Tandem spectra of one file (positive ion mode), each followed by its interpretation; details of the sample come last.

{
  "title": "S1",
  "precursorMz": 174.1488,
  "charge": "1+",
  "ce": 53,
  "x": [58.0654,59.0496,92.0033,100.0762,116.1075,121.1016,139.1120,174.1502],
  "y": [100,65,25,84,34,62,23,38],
  "assignment": ["C3H8N+","C3H7O+","","C5H10NO+ (C4H10O lost)","C6H14NO+ (C3H6O lost)","C9H13+ (2 H2O + NH3 lost)","C9H15O+ (H2O + NH3 lost)","C9H20NO2+ precursor"]
}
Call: Ion formula C9H20NO2+; adduct and structure open. Observed at 353 s.

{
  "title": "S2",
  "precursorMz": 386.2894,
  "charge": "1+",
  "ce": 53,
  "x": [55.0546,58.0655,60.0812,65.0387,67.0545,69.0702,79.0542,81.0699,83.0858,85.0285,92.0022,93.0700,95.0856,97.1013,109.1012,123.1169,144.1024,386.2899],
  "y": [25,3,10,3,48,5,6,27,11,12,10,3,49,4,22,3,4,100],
  "assignment": ["C4H7+","C3H8N+","C3H10N+","C5H5+","C5H7+","C5H9+","C6H7+","C6H9+","C6H11+","C4H5O2+","","C7H9+","C7H11+","C7H13+","C8H13+","C9H15+","C7H14NO2+","C21H40NO5+ precursor"]
}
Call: Ion formula C21H40NO5+; adduct and structure open. Observed at 336 s.

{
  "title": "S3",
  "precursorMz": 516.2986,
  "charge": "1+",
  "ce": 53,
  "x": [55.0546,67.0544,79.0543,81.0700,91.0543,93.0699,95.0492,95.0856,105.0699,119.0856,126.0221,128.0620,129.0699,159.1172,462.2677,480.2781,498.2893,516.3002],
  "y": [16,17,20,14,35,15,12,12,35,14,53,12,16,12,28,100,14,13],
  "assignment": ["C4H7+","C5H7+","C6H7+","C6H9+","C7H7+","C7H9+","C6H7O+","C7H11+","C8H9+","C9H11+","C2H8NO3S+","C10H8+•","C10H9+","C12H15+","C26H40NO4S+ (3 H2O lost)","C26H42NO5S+ (2 H2O lost)","C26H44NO6S+ (H2O lost)","C26H46NO7S+ precursor"]
}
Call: Ion formula C26H46NO7S+; adduct and structure open. Class: Steroids and steroid derivatives. Observed at 372 s.

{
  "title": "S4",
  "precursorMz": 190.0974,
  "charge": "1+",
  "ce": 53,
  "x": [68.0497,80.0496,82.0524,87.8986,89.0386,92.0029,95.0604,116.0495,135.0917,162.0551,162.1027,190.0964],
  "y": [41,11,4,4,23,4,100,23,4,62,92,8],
  "assignment": ["C4H6N+","C5H6N+","","","C7H5+","","C5H7N2+ (C5H5NO lost)","C8H6N+ (C2H6N2O lost)","C8H11N2+ (C2HNO lost)","","C9H12N3+ (CO lost)","C10H12N3O+ precursor"]
}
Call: Ion formula C10H12N3O+; adduct and structure open. Observed at 350 s.
Possible structures for C10H11N3O [M+H]+ (probability): O=Cc1cccn1CCc1cnc[nH]1 (in silico) 0.14; O=Cc1ccn(CCc2cnc[nH]2)c1 (in silico) 0.04; none of these 0.82

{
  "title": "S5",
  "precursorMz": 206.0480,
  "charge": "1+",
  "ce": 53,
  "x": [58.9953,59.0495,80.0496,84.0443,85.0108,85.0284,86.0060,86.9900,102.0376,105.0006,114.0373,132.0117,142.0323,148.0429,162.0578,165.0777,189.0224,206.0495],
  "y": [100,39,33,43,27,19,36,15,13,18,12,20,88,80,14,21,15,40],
  "assignment": ["C2H3S+","C3H7O+","C5H6N+","C4H6NO+","C4H5S+","C4H5O2+","C3H4NS+","C3H3OS+","C4H8NS+","C3H5O2S+","C5H8NS+ (C2H4O4 lost)","C4H6NO2S+ (C3H6O2 lost)","C6H8NOS+ (CH2O2 + H2O lost)","C5H10NO2S+ (C2H2O2 lost)","C6H12NO2S+ (CO2 lost)","","C7H9O4S+ (NH3 lost)","C7H12NO4S+ precursor"]
}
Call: C7H12NO4S+; most likely C7H11NO4S as [M+H]+. No structure assigned. Class: Carboxylic acids and derivatives. Observed at 346 s.
Possible structures for C7H11NO4S [M+H]+ (probability): CC(C(=O)O)C1NC(C(=O)O)CS1 (in silico) 0.12; none of these 0.88

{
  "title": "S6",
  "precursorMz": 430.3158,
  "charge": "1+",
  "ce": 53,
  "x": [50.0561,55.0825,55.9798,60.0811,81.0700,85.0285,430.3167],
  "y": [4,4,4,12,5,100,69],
  "assignment": ["","","","C3H10N+","C6H9+","C4H5O2+","C23H44NO6+ precursor"]
}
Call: Lipid: CAR 16:1;O2 (C23H43NO6, [M+H]+). The places of the oxygens and of any double bond are not determined. Observed at 359 s.

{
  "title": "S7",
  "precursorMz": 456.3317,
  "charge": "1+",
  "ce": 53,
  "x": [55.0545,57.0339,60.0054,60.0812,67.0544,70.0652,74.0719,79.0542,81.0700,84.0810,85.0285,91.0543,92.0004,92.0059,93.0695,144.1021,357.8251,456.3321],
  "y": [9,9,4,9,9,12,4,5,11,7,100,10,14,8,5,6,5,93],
  "assignment": ["C4H7+","C3H5O+","","C3H10N+","C5H7+","C4H8N+","","C6H7+","C6H9+","C5H10N+","C4H5O2+","C7H7+","","","C7H9+","C7H14NO2+","","C25H46NO6+ precursor"]
}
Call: [M+H]+ of CAR 18:2;O2, C25H45NO6 (rule-based lipid annotation). Observed at 373 s.

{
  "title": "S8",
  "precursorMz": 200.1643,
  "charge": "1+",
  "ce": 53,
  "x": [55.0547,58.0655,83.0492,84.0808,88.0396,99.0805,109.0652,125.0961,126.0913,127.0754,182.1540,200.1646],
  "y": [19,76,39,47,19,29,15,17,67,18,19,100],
  "assignment": ["C4H7+","C3H8N+","C5H7O+","C5H10N+","C3H6NO2+","C6H11O+","C7H9O+ (C4H13NO lost)","C8H13O+ (C3H9NO lost)","C7H12NO+ (C4H10O lost)","C7H11O2+ (C4H11N lost)","C11H20NO+ (H2O lost)","C11H22NO2+ precursor"]
}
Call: Ion formula C11H22NO2+; adduct and structure open. Observed at 340 s.

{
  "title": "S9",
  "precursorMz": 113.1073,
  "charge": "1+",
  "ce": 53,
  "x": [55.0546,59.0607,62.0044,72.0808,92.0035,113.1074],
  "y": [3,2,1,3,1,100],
  "assignment": ["C4H7+ (C2H6N2 lost)","C2H7N2+ (C4H6 lost)","","C4H10N+ (C2H3N lost)","","C6H13N2+ precursor"]
}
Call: Ion formula C6H13N2+; adduct and structure open. Observed at 349 s.

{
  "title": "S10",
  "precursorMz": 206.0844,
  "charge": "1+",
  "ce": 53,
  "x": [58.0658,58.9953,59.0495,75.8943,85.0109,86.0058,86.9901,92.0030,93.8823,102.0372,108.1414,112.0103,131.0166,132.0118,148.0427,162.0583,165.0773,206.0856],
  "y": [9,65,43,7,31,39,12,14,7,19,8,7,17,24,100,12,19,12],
  "assignment": ["C3H8N+","C2H3S+","C3H7O+","","C4H5S+","C3H4NS+","C3H3OS+","","","C4H8NS+","","","C5H7O2S+ (C3H9NO lost)","C4H6NO2S+ (C4H10O lost)","C5H10NO2S+ (C3H6O lost)","C6H12NO2S+ (C2H4O lost)","","C8H16NO3S+ precursor"]
}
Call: C8H16NO3S+; most likely C8H15NO3S as [M+H]+. No structure assigned. Class: Carboxylic acids and derivatives. Observed at 334 s.
Possible structures for C8H15NO3S [M+H]+ (probability): CC(=O)CC(C)NC(CS)C(=O)O 0.22; CC(O)C(C)C1NC(C(=O)O)CS1 (in silico) 0.06; none of these 0.72

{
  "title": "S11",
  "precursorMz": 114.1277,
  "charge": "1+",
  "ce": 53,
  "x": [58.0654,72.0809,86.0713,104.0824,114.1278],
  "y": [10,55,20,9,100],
  "assignment": ["C3H8N+ (C4H8 lost)","C4H10N+ (C3H6 lost)","","","C7H16N+ precursor"]
}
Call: Ion formula C7H16N+; adduct and structure open. Class: Organonitrogen compounds. Observed at 350 s.

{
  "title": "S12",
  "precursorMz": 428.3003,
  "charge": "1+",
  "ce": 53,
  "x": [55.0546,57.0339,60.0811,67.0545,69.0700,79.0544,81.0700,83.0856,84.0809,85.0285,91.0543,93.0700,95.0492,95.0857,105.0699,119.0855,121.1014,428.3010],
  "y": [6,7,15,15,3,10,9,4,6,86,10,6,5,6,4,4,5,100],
  "assignment": ["C4H7+","C3H5O+","C3H10N+","C5H7+","","C6H7+","C6H9+","C6H11+","C5H10N+","C4H5O2+","C7H7+","C7H9+","C6H7O+","C7H11+","C8H9+","C9H11+","C9H13+","C23H42NO6+ precursor"]
}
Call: CAR 16:2;O2, C23H41NO6, [M+H]+; acylcarnitine by its class-specific fragments. Observed at 382 s.

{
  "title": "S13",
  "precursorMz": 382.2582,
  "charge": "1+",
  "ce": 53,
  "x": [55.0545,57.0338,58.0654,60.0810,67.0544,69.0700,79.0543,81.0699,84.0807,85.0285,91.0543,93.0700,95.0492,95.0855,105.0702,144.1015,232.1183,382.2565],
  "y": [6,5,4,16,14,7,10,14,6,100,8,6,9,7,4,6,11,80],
  "assignment": ["C4H7+","C3H5O+","C3H8N+","C3H10N+","C5H7+","C5H9+","C6H7+","C6H9+","C5H10N+","C4H5O2+","C7H7+","C7H9+","C6H7O+","C7H11+","C8H9+","C7H14NO2+","C10H18NO5+","C21H36NO5+ precursor"]
}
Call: Fragments are those of a acylcarnitine. Mass fits CAR 14:3;O, C21H35NO5, as [M+H]+. Observed at 330 s.

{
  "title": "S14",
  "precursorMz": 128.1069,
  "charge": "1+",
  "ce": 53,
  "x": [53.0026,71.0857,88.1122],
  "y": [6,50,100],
  "assignment": ["C3HO+ (C4H13N lost)","C5H11+ (C2H3NO lost)",""]
}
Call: Ion formula C7H14NO+; adduct and structure open. Observed at 360 s.

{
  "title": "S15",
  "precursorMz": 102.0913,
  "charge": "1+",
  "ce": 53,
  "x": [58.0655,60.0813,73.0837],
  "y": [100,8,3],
  "assignment": ["C3H8N+ (C2H4O lost)","C3H10N+ (C2H2O lost)",""]
}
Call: Ion formula C5H12NO+; adduct and structure open. Observed at 363 s.

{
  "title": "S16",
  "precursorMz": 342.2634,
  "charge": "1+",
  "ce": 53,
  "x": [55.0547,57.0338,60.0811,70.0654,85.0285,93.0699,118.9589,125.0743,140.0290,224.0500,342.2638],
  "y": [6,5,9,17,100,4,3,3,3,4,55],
  "assignment": ["C4H7+","C3H5O+","C3H10N+","C4H8N+","C4H5O2+","","","","","","C19H36NO4+ precursor"]
}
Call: Ion formula C19H36NO4+; adduct and structure open. Class: Fatty Acyls. Observed at 333 s.

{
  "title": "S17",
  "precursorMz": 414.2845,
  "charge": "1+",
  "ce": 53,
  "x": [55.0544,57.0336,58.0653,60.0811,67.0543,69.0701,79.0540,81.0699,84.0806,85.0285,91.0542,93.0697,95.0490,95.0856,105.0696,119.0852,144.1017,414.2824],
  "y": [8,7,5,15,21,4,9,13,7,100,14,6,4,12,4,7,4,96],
  "assignment": ["C4H7+","C3H5O+","C3H8N+","C3H10N+","C5H7+","C5H9+","C6H7+","C6H9+","C5H10N+","C4H5O2+","C7H7+","C7H9+","C6H7O+","C7H11+","C8H9+","C9H11+","C7H14NO2+","C22H40NO6+ precursor"]
}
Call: Fragments are those of a acylcarnitine. Mass fits CAR 15:2;O2, C22H39NO6, as [M+H]+. Observed at 330 s.

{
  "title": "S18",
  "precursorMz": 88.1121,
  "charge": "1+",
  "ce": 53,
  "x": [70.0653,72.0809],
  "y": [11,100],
  "assignment": ["","C4H10N+ (CH4 lost)"]
}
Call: Ion formula C5H14N+; adduct and structure open. Class: Organonitrogen compounds. Observed at 369 s.
Possible structures for C5H13N [M+H]+ (probability): N,N-Dimethylisopropylamine, CC(C)N(C)C 0.07; N,N-dimethylpropan-1-amine, CCCN(C)C 0.04; none of these 0.89

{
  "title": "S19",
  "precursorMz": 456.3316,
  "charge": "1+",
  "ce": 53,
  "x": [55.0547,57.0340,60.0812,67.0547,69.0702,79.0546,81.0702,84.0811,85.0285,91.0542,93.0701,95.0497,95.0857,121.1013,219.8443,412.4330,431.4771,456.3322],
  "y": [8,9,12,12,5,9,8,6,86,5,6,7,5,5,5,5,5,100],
  "assignment": ["C4H7+","C3H5O+","C3H10N+","C5H7+","C5H9+","C6H7+","C6H9+","C5H10N+","C4H5O2+","C7H7+","C7H9+","C6H7O+","C7H11+","C9H13+","","","","C25H46NO6+ precursor"]
}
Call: Lipid: CAR 18:2;O2 (C25H45NO6, [M+H]+). Observed at 350 s.

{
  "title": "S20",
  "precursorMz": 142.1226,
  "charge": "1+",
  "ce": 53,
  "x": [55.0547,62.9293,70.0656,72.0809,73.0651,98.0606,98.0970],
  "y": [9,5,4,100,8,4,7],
  "assignment": ["C4H7+ (C4H9NO lost)","","C4H8N+ (C4H8O lost)","C4H10N+ (C4H6O lost)","C4H9O+ (C4H7N lost)","C5H8NO+ (C3H8 lost)","C6H12N+ (C2H4O lost)"]
}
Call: Ion formula C8H16NO+; adduct and structure open. Observed at 369 s.

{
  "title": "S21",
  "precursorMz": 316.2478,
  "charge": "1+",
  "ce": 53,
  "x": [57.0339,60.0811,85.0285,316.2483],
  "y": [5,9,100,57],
  "assignment": ["C3H5O+","C3H10N+","C4H5O2+","C17H34NO4+ precursor"]
}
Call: [M+H]+ of CAR 10:0, C17H33NO4; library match, given at the level the spectrum supports. (acylcarnitine). Observed at 330 s.

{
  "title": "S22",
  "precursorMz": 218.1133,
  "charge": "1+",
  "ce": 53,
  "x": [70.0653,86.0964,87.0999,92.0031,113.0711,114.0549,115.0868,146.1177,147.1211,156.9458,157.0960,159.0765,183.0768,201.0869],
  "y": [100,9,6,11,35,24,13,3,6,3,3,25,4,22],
  "assignment": ["C4H8N+","","","","C5H9N2O+","C5H8NO2+","C5H11N2O+","","","","","C6H11N2O3+ (C2H5NO lost)","C8H11N2O3+ (H2O + NH3 lost)","C8H13N2O4+ (NH3 lost)"]
}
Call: Tentative: Acetylcitrulline (C8H15N3O4, [M+H]+), CC(=O)NC(CCCNC(N)=O)C(=O)O, or a close isomer. Compound class: Carboxylic acids and derivatives. Observed at 386 s.

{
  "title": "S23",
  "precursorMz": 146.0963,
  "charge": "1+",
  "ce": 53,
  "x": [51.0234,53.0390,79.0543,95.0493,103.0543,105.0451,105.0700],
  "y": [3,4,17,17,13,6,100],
  "assignment": ["","C4H5+ (C6H7N lost)","C6H7+ (C4H5N lost)","","C8H7+ (C2H5N lost)","","C8H9+ (C2H3N lost)"]
}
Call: Ion formula C10H12N+; adduct and structure open. Observed at 385 s.

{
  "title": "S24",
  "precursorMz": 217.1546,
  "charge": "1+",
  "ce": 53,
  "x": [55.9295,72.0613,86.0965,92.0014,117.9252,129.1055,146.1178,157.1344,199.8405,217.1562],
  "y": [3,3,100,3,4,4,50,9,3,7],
  "assignment": ["","","C5H12N+","","","","C7H16NO2+ (C3H5NO lost)","C8H17N2O+ (C2H4O2 lost)","","C10H21N2O3+ precursor"]
}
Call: C10H21N2O3+; most likely C10H20N2O3 as [M+H]+. No structure assigned. Class: Carboxylic acids and derivatives. Observed at 382 s.

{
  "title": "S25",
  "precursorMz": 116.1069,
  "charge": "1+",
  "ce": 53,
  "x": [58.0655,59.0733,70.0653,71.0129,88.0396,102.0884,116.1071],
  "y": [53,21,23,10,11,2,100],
  "assignment": ["C3H8N+ (C3H6O lost)","","C4H8N+ (C2H6O lost)","","","","C6H14NO+ precursor"]
}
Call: Ion formula C6H14NO+; adduct and structure open. Observed at 353 s.

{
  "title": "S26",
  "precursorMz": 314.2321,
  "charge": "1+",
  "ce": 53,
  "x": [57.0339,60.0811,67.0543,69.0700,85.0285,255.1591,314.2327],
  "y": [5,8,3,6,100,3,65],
  "assignment": ["C3H5O+","C3H10N+","","C5H9+","C4H5O2+","","C17H32NO4+ precursor"]
}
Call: Lipid: CAR 10:1 (C17H31NO4, [M+H]+). Observed at 333 s.

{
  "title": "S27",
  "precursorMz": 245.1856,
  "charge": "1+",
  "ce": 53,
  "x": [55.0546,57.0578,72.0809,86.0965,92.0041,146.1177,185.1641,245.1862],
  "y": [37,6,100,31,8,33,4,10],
  "assignment": ["C4H7+","","C4H10N+","C5H12N+","","C7H16NO2+ (C5H9NO lost)","","C12H25N2O3+ precursor"]
}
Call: C12H25N2O3+; most likely C12H24N2O3 as [M+H]+. No structure assigned. Class: Carboxylic acids and derivatives. Observed at 333 s.

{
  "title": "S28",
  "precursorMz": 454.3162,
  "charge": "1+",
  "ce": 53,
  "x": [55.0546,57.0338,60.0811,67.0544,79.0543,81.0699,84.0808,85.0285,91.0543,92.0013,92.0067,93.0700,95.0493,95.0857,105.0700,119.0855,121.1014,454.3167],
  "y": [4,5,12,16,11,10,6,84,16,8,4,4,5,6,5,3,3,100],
  "assignment": ["C4H7+","C3H5O+","C3H10N+","C5H7+","C6H7+","C6H9+","C5H10N+","C4H5O2+","C7H7+","","","C7H9+","C6H7O+","C7H11+","C8H9+","","C9H13+","C25H44NO6+ precursor"]
}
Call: Level 3: CAR 18:3;O2 | C25H43NO6 | [M+H]+. Observed at 379 s.

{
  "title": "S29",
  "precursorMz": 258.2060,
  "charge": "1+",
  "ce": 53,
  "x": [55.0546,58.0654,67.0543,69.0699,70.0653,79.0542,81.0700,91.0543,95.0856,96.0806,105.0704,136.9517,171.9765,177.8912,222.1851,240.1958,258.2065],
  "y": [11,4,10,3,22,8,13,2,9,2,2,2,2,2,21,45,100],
  "assignment": ["C4H7+","C3H8N+","C5H7+","C5H9+","C4H8N+","C6H7+","C6H9+","C7H7+","C7H11+","C6H10N+","C8H9+","","","","C14H24NO+ (2 H2O lost)","C14H26NO2+ (H2O lost)","C14H28NO3+ precursor"]
}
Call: C14H28NO3+; most likely C14H27NO3 as [M+H]+. No structure assigned. Observed at 343 s.
Possible structures for C14H27NO3 [M+H]+ (probability): CC1NC(CCCCCCCC(=O)O)CCC1O 0.46; none of these 0.54

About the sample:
Acquired on: Thermo Q Exactive Orbitrap
Sample metadata: run type: pooled QC; sample source: Quality Control; treatment group: Quality Control; material: Duodenum
Title: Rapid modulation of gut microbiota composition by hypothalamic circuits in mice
